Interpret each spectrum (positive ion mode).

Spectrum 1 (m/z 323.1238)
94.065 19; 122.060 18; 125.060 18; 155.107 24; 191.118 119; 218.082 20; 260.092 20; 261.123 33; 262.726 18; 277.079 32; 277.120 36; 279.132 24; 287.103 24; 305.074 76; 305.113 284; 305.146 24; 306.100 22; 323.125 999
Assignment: Ion formula C15H19N2O6+; adduct and structure open. (p = 0.97). Elutes at 57 s.
Peaks: m/z 323.125 C15H19N2O6+ (precursor); m/z 305.113 C15H17N2O5+ (H2O lost); m/z 287.103 C15H15N2O4+ (2 H2O lost); m/z 277.120 C14H17N2O4+ (CH2O2 lost); m/z 261.123 C14H17N2O3+ (CH2O3 lost); m/z 260.092 C14H14NO4+ (CH5NO2 lost); m/z 218.082 C12H12NO3+; m/z 191.118 C11H15N2O+; m/z 155.107 C9H15O2+; m/z 125.060 C7H9O2+; m/z 122.060 C7H8NO+; m/z 94.065 C6H8N+

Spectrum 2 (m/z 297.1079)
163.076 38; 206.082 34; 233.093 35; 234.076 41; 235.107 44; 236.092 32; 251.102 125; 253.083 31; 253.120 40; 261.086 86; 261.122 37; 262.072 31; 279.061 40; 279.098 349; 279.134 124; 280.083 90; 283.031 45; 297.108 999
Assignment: Ion formula C13H17N2O6+; adduct and structure open. (p = 1.00). Elutes at 57 s.
Peaks: m/z 297.108 C13H17N2O6+ (precursor); m/z 280.083 C13H14NO6+ (NH3 lost); m/z 279.098 C13H15N2O5+ (H2O lost); m/z 262.072 C13H12NO5+ (H2O + NH3 lost); m/z 261.086 C13H13N2O4+ (2 H2O lost); m/z 253.120 C12H17N2O4+ (CO2 lost); m/z 253.083 C11H13N2O5+ (C2H4O lost); m/z 251.102 C12H15N2O4+ (CH2O2 lost); m/z 236.092 C12H14NO4+ (CH3NO2 lost); m/z 235.107 C12H15N2O3+ (CH2O3 lost); m/z 234.076 C12H12NO4+ (CH5NO2 lost); m/z 233.093 C12H13N2O3+ (CH2O2 + H2O lost); m/z 206.082 C11H12NO3+ (C2H5NO3 lost); m/z 163.076 C10H11O2+

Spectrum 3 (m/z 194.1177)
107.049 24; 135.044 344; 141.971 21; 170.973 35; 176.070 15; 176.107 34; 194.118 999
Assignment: Ion formula C11H16NO2+; adduct and structure open. (p = 1.00). Elutes at 55 s.
Peaks: m/z 194.118 C11H16NO2+ (precursor); m/z 176.107 C11H14NO+ (H2O lost); m/z 135.044 C8H7O2+ (C3H9N lost); m/z 107.049 C7H7O+ (C4H9NO lost)

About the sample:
Source given for the study: environmental samples
Instrument: Q-Exactive
Preparation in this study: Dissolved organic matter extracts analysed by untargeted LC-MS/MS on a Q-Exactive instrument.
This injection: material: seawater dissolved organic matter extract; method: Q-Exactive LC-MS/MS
Project: DOM Scripps Pier - 02162016
Tags: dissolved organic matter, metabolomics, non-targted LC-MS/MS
